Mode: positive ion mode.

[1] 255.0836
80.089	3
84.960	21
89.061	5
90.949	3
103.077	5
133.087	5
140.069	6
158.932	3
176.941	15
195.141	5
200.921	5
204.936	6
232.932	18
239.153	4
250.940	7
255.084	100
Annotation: Not annotated. RT 22 s.

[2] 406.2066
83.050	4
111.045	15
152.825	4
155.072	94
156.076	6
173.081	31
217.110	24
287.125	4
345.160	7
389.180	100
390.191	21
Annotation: The ion is C18H32NO9+. Class: Carboxylic acids and derivatives. (p = 0.99). RT 24 s.
Peaks: 389.180 C18H29O9+ loss of NH3; 173.081 C8H13O4+; 155.072 C8H11O3+; 111.045 C6H7O2+; 83.050 C5H7O+

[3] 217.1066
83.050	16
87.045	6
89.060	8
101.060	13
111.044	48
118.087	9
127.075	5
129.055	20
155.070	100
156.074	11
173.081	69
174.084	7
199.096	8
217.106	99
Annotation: The ion is C10H17O5+. (p = 0.99). RT 25 s.
Peaks: 217.106 C10H17O5+ (precursor); 199.096 C10H15O4+ loss of H2O; 173.081 C8H13O4+ loss of C2H4O; 155.070 C8H11O3+ loss of C2H6O2; 129.055 C6H9O3+ loss of C4H8O2; 127.075 C7H11O2+ loss of C3H6O3; 111.044 C6H7O2+; 101.060 C5H9O2+; 89.060 C4H9O2+; 87.045 C4H7O2+; 83.050 C5H7O+

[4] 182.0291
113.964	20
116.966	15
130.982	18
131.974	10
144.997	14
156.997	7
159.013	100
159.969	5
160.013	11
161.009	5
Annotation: Unknown. RT 26 s.

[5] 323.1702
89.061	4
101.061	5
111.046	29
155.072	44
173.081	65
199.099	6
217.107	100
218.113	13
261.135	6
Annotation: The ion is C14H27O8+. Class: Fatty Acyls. (p = 0.98). RT 29 s.
Peaks: 261.135 C12H21O6+ loss of C2H6O2; 217.107 C10H17O5+; 173.081 C8H13O4+; 155.072 C8H11O3+; 111.046 C6H7O2+; 101.061 C5H9O2+; 89.061 C4H9O2+

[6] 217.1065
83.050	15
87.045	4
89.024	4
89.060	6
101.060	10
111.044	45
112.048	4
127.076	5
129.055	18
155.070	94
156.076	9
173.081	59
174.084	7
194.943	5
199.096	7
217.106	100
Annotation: The ion is C10H17O5+. (p = 0.99). RT 30 s.
Peaks: 217.106 C10H17O5+ (precursor); 199.096 C10H15O4+ loss of H2O; 173.081 C8H13O4+ loss of C2H4O; 155.070 C8H11O3+ loss of C2H6O2; 129.055 C6H9O3+ loss of C4H8O2; 127.076 C7H11O2+ loss of C3H6O3; 111.044 C6H7O2+; 101.060 C5H9O2+; 89.060 C4H9O2+; 89.024 C3H5O3+; 87.045 C4H7O2+; 83.050 C5H7O+

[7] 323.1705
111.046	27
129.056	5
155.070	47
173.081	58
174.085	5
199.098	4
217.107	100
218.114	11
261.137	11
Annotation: The ion is C14H27O8+. Class: Fatty Acyls. (p = 0.98). RT 34 s.
Peaks: 217.107 C10H17O5+; 173.081 C8H13O4+; 155.070 C8H11O3+; 129.056 C6H9O3+; 111.046 C6H7O2+

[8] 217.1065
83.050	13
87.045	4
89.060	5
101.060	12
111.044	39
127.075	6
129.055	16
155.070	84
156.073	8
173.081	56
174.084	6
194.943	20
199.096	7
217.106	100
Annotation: The ion is C10H17O5+. (p = 0.99). RT 36 s.
Peaks: 217.106 C10H17O5+ (precursor); 199.096 C10H15O4+ loss of H2O; 173.081 C8H13O4+ loss of C2H4O; 155.070 C8H11O3+ loss of C2H6O2; 129.055 C6H9O3+ loss of C4H8O2; 127.075 C7H11O2+ loss of C3H6O3; 111.044 C6H7O2+; 101.060 C5H9O2+; 89.060 C4H9O2+; 87.045 C4H7O2+; 83.050 C5H7O+

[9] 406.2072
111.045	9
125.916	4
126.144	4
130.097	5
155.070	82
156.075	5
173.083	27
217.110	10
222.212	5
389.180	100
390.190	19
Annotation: The ion is C18H32NO9+. Class: Carboxylic acids and derivatives. (p = 0.99). RT 37 s.
Peaks: 389.180 C18H29O9+ loss of NH3; 217.110 C10H17O5+; 155.070 C8H11O3+; 111.045 C6H7O2+

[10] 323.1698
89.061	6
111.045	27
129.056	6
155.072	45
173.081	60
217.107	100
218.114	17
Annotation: The ion is C14H27O8+. Class: Fatty Acyls. (p = 0.98). RT 40 s.
Peaks: 217.107 C10H17O5+; 173.081 C8H13O4+; 129.056 C6H9O3+; 111.045 C6H7O2+; 89.061 C4H9O2+

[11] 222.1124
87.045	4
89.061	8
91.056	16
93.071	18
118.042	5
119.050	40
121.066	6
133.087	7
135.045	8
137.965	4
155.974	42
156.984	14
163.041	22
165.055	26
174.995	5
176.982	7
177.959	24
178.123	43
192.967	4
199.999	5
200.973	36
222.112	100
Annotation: The ion is C12H16NO3+. (p = 0.96). RT 43 s.
Peaks: 222.112 C12H16NO3+ (precursor); 178.123 C11H16NO+ loss of CO2; 165.055 C9H9O3+ loss of C3H7N; 163.041 C9H7O3+ loss of C3H9N; 135.045 C8H7O2+ loss of C4H9NO; 121.066 C8H9O+; 119.050 C8H7O+; 93.071 C7H9+; 91.056 C7H7+; 87.045 C4H7O2+

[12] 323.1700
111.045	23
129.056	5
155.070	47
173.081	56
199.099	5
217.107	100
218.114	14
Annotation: The ion is C14H27O8+. Class: Fatty Acyls. (p = 0.98). RT 46 s.
Peaks: 217.107 C10H17O5+; 173.081 C8H13O4+; 155.070 C8H11O3+; 129.056 C6H9O3+; 111.045 C6H7O2+

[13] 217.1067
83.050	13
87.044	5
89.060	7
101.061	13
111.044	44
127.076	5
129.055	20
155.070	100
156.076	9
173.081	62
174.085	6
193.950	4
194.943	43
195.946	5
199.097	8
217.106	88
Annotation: The ion is C10H17O5+. (p = 0.99). RT 47 s.
Peaks: 217.106 C10H17O5+ (precursor); 199.097 C10H15O4+ loss of H2O; 173.081 C8H13O4+ loss of C2H4O; 155.070 C8H11O3+ loss of C2H6O2; 129.055 C6H9O3+ loss of C4H8O2; 127.076 C7H11O2+ loss of C3H6O3; 111.044 C6H7O2+; 101.061 C5H9O2+; 89.060 C4H9O2+; 87.044 C4H7O2+; 83.050 C5H7O+

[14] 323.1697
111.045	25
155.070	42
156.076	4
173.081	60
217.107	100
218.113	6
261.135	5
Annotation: The ion is C14H27O8+. Class: Fatty Acyls. (p = 0.98). RT 53 s.
Peaks: 261.135 C12H21O6+ loss of C2H6O2; 217.107 C10H17O5+; 173.081 C8H13O4+; 155.070 C8H11O3+; 111.045 C6H7O2+

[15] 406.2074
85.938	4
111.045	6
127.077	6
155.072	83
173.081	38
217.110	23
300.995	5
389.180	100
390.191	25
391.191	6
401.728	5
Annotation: The ion is C18H32NO9+. (p = 0.99). RT 54 s.
Peaks: 389.180 C18H29O9+ loss of NH3; 173.081 C8H13O4+; 127.077 C7H11O2+; 111.045 C6H7O2+

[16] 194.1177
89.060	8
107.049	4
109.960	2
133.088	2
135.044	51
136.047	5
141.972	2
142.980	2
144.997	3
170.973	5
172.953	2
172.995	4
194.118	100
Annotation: The ion is C11H16NO2+. (p = 0.99). RT 55 s.
Peaks: 194.118 C11H16NO2+ (precursor); 135.044 C8H7O2+ loss of C3H9N; 107.049 C7H7O+ loss of C4H9NO

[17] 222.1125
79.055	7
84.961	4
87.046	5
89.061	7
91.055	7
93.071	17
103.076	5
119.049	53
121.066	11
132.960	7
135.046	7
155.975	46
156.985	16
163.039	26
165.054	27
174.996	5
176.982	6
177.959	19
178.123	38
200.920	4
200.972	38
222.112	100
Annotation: The ion is C12H16NO3+. (p = 0.96). RT 56 s.
Peaks: 222.112 C12H16NO3+ (precursor); 178.123 C11H16NO+ loss of CO2; 165.054 C9H9O3+ loss of C3H7N; 163.039 C9H7O3+ loss of C3H9N; 135.046 C8H7O2+ loss of C4H9NO; 121.066 C8H9O+; 119.049 C8H7O+; 103.076 C5H11O2+; 93.071 C7H9+; 91.055 C7H7+; 87.046 C4H7O2+; 79.055 C6H7+

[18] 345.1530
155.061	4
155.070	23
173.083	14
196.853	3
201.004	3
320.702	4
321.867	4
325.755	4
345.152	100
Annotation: The ion is C14H26NaO8+. This ion alone may not settle the call. (p = 0.95). RT 57 s.
Peaks: 345.152 C14H26NaO8+ (precursor); 173.083 C8H13O4+; 155.070 C8H11O3+

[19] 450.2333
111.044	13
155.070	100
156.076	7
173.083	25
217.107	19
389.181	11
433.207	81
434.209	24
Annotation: The ion is C20H36NO10+. (p = 0.99). RT 59 s.
Peaks: 433.207 C20H33O10+ loss of NH3; 389.181 C18H29O9+ loss of C2H7NO; 217.107 C10H17O5+; 155.070 C8H11O3+; 111.044 C6H7O2+

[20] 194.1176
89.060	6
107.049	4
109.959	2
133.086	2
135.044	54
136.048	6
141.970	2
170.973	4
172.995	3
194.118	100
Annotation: The ion is C11H16NO2+. (p = 0.99). RT 60 s.
Peaks: 194.118 C11H16NO2+ (precursor); 135.044 C8H7O2+ loss of C3H9N; 107.049 C7H7O+ loss of C4H9NO

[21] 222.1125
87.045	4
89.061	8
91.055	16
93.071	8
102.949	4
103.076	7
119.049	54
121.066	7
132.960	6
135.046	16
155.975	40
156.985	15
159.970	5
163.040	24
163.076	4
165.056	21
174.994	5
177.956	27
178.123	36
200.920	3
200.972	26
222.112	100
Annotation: The ion is C12H16NO3+. (p = 0.96). RT 61 s.
Peaks: 222.112 C12H16NO3+ (precursor); 178.123 C11H16NO+ loss of CO2; 165.056 C9H9O3+ loss of C3H7N; 163.076 C10H11O2+ loss of C2H5NO; 163.040 C9H7O3+ loss of C3H9N; 135.046 C8H7O2+ loss of C4H9NO; 121.066 C8H9O+; 119.049 C8H7O+; 103.076 C5H11O2+; 93.071 C7H9+; 91.055 C7H7+; 87.045 C4H7O2+

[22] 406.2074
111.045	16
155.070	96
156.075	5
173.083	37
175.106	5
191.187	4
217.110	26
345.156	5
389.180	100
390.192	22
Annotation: The ion is C18H32NO9+. Class: Carboxylic acids and derivatives. (p = 0.99). RT 62 s.
Peaks: 389.180 C18H29O9+ loss of NH3; 345.156 C16H25O8+ loss of C2H7NO; 155.070 C8H11O3+; 111.045 C6H7O2+

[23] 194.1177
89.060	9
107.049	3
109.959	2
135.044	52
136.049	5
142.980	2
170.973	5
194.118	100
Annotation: The ion is C11H16NO2+. (p = 0.99). RT 66 s.
Peaks: 194.118 C11H16NO2+ (precursor); 135.044 C8H7O2+ loss of C3H9N; 107.049 C7H7O+ loss of C4H9NO

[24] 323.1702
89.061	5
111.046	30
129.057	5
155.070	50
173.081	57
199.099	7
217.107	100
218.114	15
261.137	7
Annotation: The ion is C14H27O8+. Class: Fatty Acyls. (p = 0.98). RT 68 s.
Peaks: 261.137 C12H21O6+ loss of C2H6O2; 217.107 C10H17O5+; 173.081 C8H13O4+; 155.070 C8H11O3+; 111.046 C6H7O2+; 89.061 C4H9O2+

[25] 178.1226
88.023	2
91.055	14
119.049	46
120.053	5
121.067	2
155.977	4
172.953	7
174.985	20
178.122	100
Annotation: The ion is C11H16NO+. (p = 1.00). RT 69 s.
Peaks: 178.122 C11H16NO+ (precursor); 121.067 C8H9O+ loss of C3H7N; 119.049 C8H7O+ loss of C3H9N; 91.055 C7H7+ loss of C4H9NO

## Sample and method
Organism or sample type: Homo sapiens
Mass spectrometer: Q Exactive
Preparation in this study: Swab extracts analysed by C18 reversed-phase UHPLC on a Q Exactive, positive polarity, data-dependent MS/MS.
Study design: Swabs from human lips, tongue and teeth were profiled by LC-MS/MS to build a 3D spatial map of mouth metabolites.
Method: C18 RP-UHPLC, Q Exactive, positive mode
Material: mouth swab
Data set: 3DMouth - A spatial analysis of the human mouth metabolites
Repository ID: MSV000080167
